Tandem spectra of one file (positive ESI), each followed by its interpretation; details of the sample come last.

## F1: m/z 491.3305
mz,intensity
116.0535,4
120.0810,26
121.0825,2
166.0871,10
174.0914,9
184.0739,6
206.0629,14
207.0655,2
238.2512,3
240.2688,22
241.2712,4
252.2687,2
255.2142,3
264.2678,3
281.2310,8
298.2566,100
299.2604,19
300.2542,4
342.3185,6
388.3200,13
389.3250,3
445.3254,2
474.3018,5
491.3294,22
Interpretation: Ion C28H47N2O3S+, likely [M+H]+ of C28H46N2O3S; structure open. Class: Carboxylic acids and derivatives. Confidence 0.99. Retention 564 s.
Candidates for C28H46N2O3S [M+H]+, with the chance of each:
- CCCCCCCCCCCCCCCC1NC(C(=O)NC(Cc2ccccc2)C(=O)O)CS1 (in silico) (19%)
- none of these (81%)
Assigned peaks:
- 491.3294: C28H47N2O3S+ (precursor)
- 298.2566: C18H36NS+
- 281.2310: C18H33S+
- 240.2688: C16H34N+
- 174.0914: C11H12NO+
- 166.0871: C9H12NO2+
- 120.0810: C8H10N+

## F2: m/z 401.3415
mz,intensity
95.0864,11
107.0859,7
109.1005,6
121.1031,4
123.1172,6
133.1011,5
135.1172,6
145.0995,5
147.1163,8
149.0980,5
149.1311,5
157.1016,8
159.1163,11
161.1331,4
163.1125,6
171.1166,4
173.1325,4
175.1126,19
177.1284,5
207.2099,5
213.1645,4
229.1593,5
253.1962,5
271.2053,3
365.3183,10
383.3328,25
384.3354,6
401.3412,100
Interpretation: Ion C27H45O2+, likely [M+H]+ of C27H44O2; structure open. Class: Steroids and steroid derivatives. Confidence 0.94. Retention 564 s.
Candidates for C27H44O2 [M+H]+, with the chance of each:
- 7-Oxocholesterol, CC(C)CCCC(C)C1CCC2C3C(=O)C=C4CC(O)CCC4(C)C3CCC12C (30%)
- CC(C)CCCC(C)C1CCC2C3C(C=O)=C4CC(O)CCC4(C)C3CCC12C (5%)
- alfacalcidol, C=C1C(=CC=C2CCCC3(C)C2CCC3C(C)CCCC(C)C)CC(O)CC1O (5%)
- none of these (60%)
Assigned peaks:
- 401.3412: C27H45O2+ (precursor)
- 383.3328: C27H43O+ (loss of H2O)
- 229.1593: C16H21O+
- 213.1645: C16H21+
- 177.1284: C12H17O+
- 175.1126: C12H15O+
- 173.1325: C13H17+
- 171.1166: C13H15+
- 163.1125: C11H15O+
- 161.1331: C12H17+
- 157.1016: C12H13+
- 147.1163: C11H15+
- 135.1172: C10H15+
- 133.1011: C10H13+
- 123.1172: C9H15+
- 107.0859: C8H11+
- 95.0864: C7H11+

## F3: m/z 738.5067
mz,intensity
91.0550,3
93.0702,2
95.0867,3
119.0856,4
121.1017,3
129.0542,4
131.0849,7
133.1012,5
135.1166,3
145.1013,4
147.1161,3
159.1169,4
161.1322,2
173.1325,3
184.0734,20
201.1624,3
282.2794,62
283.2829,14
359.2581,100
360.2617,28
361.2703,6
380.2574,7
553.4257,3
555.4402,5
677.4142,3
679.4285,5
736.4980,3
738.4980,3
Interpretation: Ion C41H73NO8P+, likely [M+H]+ of C41H72NO8P; structure open. Class: Glycerophospholipids. Confidence 0.95. Retention 567 s.
Candidates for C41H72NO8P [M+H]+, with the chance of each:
- CCC=CCC=CCC=CCC=CCC=CCCCC(=O)OCC(O)COP(=O)(O)OCCNC(=O)CCCCCCCCCCCCCCC (44%)
- CCC=CCC=CCC=CCC=CCC=CCCCC(=O)OC(CO)COP(=O)(O)OCCNC(=O)CCCCCCCCCCCCCCC (in silico) (5%)
- none of these (51%)
Assigned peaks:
- 555.4402: C29H64O7P+
- 380.2574: C18H39NO5P+
- 359.2581: C23H35O3+
- 282.2794: C18H36NO+
- 133.1012: C10H13+

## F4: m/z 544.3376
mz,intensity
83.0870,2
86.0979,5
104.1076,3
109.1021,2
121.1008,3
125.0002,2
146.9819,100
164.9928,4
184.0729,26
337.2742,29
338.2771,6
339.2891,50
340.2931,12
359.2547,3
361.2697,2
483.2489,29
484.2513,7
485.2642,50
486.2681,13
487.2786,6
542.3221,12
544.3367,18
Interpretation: Ion C26H52NNaO7P+, likely [M+Na]+ of C26H52NO7P; structure open. Class: Glycerophospholipids. Confidence 0.93. Retention 569 s.
Assigned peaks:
- 544.3367: C26H52NNaO7P+ (precursor)
- 485.2642: C23H43NaO7P+ (loss of C3H9N)
- 339.2891: C19H40NaO3+
- 337.2742: C21H37O3+
- 164.9928: C2H7NaO5P+
- 146.9819: C2H5NaO4P+

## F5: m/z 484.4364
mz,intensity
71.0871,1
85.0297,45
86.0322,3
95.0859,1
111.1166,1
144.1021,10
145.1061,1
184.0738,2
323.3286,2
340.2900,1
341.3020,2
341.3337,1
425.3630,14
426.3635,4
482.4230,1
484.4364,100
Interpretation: Level 3: CAR 22:0 | C29H57NO4 | [M+H]+. Retention 572 s.
Assigned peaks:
- 484.4364: C29H58NO4+ (precursor)
- 425.3630: C26H49O4+ (loss of C3H9N)
- 144.1021: C7H14NO2+
- 85.0297: C4H5O2+

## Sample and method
Source given for the study: food metagenome
MS platform: maXis
Material: beef
Method: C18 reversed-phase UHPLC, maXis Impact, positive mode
Extract: ethanol
Dataset: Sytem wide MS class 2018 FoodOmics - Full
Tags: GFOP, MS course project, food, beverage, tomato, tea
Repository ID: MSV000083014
